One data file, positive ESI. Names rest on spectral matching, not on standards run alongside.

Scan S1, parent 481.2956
strong (>30%): 481.296 [precursor] 95.049 [C6H7O+] 325.082 123.080 [C8H11O+]
medium (5-30%): 315.097 189.128 [C13H17O+] 97.065 [C6H9O+] 139.075 [C8H11O2+] 145.101 [C11H13+] 463.283 [C30H39O4+]
Call: The ion is C30H41O5+. Likely class: Steroids and steroid derivatives. Observed at 3.2 min.

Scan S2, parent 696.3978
strong (>30%): 481.295 499.306 [C30H43O6+] 111.081 [C7H11O+] 139.075 [C8H11O2+] 113.060 [C6H9O2+] 463.285
medium (5-30%): 123.080 [C8H11O+] 189.128 [C13H17O+] 165.091 95.049 [C6H7O+]
Call: Tentative: arvenin III (C36H54O12, [M+NH4]+), CC(C)(O)C=CC(=O)C(C)(O)C1C(O)CC2(C)C3CC=C4C(CC(OC5OC(CO)C(O)C(O)C5O)C(=O)C4(C)C)C3(C)C(=O)CC12C, or a close isomer. Class: Lipids and lipid-like molecules > Steroids and steroid derivatives. Observed at 3.2 min.

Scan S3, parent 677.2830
strong (>30%): 627.245 [C34H35N4O8+] 204.066 [C11H10NO3+] 474.166 [C26H24N3O6+] 325.119 [C18H17N2O4+] 285.122 [C16H17N2O3+] 303.133 [C16H19N2O4+] 166.086 [C9H12NO2+] 140.069 [C5H8N4O+•] 190.050 [C10H8NO3+] 462.167 [C25H24N3O6+]
Call: Ion C35H41N4O10+, likely [M+H]+ of C35H40N4O10; structure open. Likely class: Tetrapyrroles and derivatives. Observed at 3.1 min.

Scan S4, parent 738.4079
strong (>30%): 481.295 [C30H41O5+] 463.284
medium (5-30%): 95.049 [C6H7O+] 499.305 97.065 [C6H9O+] 161.097 [C11H13O+] 111.081 [C7H11O+] 189.128 [C13H17O+] 445.274 123.081 [C8H11O+]
Call: Level 3: C38H56O13 | [M+NH4]+ | Cucurbitacin B 2-O-beta-D-glucoside or isomer | CC(=O)OC(C)(C)C=CC(=O)C(C)(O)C1C(O)CC2(C)C3CC=C4C(CC(OC5OC(CO)C(O)C(O)C5O)C(=O)C4(C)C)C3(C)C(=O)CC12C. Belongs to Steroids and steroid derivatives. Observed at 3.6 min.

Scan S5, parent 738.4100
strong (>30%): 481.295 [C30H41O5+] 463.284
medium (5-30%): 95.049 [C6H7O+] 173.097 111.080 [C7H11O+] 215.108 625.335 161.096 [C11H13O+] 187.112 [C13H15O+] 171.117 [C13H15+]
Call: Formula C38H56O13, ion [M+NH4]+. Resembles Cucurbitacin B 2-O-beta-D-glucoside (CC(=O)OC(C)(C)C=CC(=O)C(C)(O)C1C(O)CC2(C)C3CC=C4C(CC(OC5OC(CO)C(O)C(O)C5O)C(=O)C4(C)C)C3(C)C(=O)CC12C) but not peak for peak; possibly an isomer. (Lipids and lipid-like molecules > Steroids and steroid derivatives). Observed at 3.5 min.

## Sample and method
Source: Cucumis melo
Acquired on: q-exactive
Treatment: untreated seeds (control)
Material: leaf
Time: 45 days plant
Title: Bacterized plants 2 - control and 3610
